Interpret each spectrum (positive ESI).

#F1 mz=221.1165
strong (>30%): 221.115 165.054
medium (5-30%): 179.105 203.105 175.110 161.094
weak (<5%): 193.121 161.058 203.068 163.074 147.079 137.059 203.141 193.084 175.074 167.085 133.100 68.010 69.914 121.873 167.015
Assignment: Composition C13H17O3+; not identified further. (p = 1.00). Eluted at 200 s.
Peak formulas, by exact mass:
137.059: C8H9O2+
147.079: C10H11O+
161.058: C10H9O2+
161.094: C11H13O+
163.074: C10H11O2+
165.054: C9H9O3+
175.110: C12H15O+
179.105: C11H15O2+
193.121: C12H17O2+
203.105: C13H15O2+
221.115: C13H17O3+ (precursor)

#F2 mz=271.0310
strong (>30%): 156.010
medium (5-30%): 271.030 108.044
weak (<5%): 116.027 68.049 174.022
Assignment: sulfamethizole, Cc1nnc(NS(=O)(=O)c2ccc(N)cc2)s1; C9H10N4O2S2, [M+H]+. No standard was run. (p = 0.93). Eluted at 226 s.
Peak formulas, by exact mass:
108.044: C6H6NO+
156.010: C6H6NO2S+ (piece *S(=O)(=O)c1ccc(N)cc1)
271.030: C9H11N4O2S2+ (precursor)
Candidates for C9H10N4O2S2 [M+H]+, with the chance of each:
sulfamethizole, Cc1nnc(NS(=O)(=O)c2ccc(N)cc2)s1 0.93
other 0.07

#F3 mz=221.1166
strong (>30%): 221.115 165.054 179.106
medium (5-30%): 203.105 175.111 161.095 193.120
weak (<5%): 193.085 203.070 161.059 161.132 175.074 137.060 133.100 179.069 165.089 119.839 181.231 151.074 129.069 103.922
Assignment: Composition C13H17O3+; not identified further. (p = 1.00). Eluted at 225 s.
Peak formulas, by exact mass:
133.100: C10H13+
137.060: C8H9O2+
161.059: C10H9O2+
161.095: C11H13O+
165.054: C9H9O3+
175.074: C11H11O2+
175.111: C12H15O+
179.069: C10H11O3+
179.106: C11H15O2+
193.085: C11H13O3+
193.120: C12H17O2+
203.105: C13H15O2+
221.115: C13H17O3+ (precursor)

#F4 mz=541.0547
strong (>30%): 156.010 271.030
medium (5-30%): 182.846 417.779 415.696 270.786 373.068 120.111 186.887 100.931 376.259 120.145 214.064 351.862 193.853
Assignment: Unassigned. Eluted at 214 s.

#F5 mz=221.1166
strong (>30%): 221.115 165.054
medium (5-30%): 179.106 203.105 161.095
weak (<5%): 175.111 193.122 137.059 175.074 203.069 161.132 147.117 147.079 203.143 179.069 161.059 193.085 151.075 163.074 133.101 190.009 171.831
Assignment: Composition C13H17O3+; not identified further. (p = 1.00). Eluted at 202 s.
Peak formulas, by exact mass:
137.059: C8H9O2+
147.079: C10H11O+
147.117: C11H15+
151.075: C9H11O2+
161.059: C10H9O2+
161.095: C11H13O+
165.054: C9H9O3+
175.074: C11H11O2+
175.111: C12H15O+
179.069: C10H11O3+
179.106: C11H15O2+
193.085: C11H13O3+
193.122: C12H17O2+
203.105: C13H15O2+
221.115: C13H17O3+ (precursor)

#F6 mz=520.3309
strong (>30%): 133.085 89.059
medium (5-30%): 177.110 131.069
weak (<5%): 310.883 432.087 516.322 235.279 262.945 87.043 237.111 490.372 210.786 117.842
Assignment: Tentative: undecaethylene glycol (C22H46O12, [M+NH4]+), OCCOCCOCCOCCOCCOCCOCCOCCOCCOCCOCCO, or a close isomer. Eluted at 232 s.
Peak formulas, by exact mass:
87.043: C4H7O2+
89.059: C4H9O2+
131.069: C6H11O3+
133.085: C6H13O3+
177.110: C8H17O4+

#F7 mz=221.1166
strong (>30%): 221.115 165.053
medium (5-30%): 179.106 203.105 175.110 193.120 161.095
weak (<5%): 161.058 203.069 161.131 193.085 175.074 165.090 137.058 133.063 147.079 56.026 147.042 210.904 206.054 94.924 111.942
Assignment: Composition C13H17O3+; not identified further. (p = 1.00). Eluted at 238 s.
Peak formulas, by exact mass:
133.063: C9H9O+
137.058: C8H9O2+
147.042: C9H7O2+
147.079: C10H11O+
161.058: C10H9O2+
161.095: C11H13O+
165.053: C9H9O3+
165.090: C10H13O2+
175.074: C11H11O2+
175.110: C12H15O+
179.106: C11H15O2+
193.085: C11H13O3+
193.120: C12H17O2+
203.105: C13H15O2+
221.115: C13H17O3+ (precursor)

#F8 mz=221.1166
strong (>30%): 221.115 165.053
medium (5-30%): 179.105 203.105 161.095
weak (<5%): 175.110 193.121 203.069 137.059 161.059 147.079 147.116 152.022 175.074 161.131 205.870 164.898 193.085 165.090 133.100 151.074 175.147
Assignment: Composition C13H17O3+; not identified further. (p = 1.00). Eluted at 239 s.
Peak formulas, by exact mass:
133.100: C10H13+
137.059: C8H9O2+
147.079: C10H11O+
147.116: C11H15+
151.074: C9H11O2+
161.059: C10H9O2+
161.095: C11H13O+
165.053: C9H9O3+
165.090: C10H13O2+
175.074: C11H11O2+
175.110: C12H15O+
179.105: C11H15O2+
193.085: C11H13O3+
193.121: C12H17O2+
203.105: C13H15O2+
221.115: C13H17O3+ (precursor)

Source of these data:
Acquired on: LTQ Orbitrap Elite
Sample: run type: pooled QC
Project: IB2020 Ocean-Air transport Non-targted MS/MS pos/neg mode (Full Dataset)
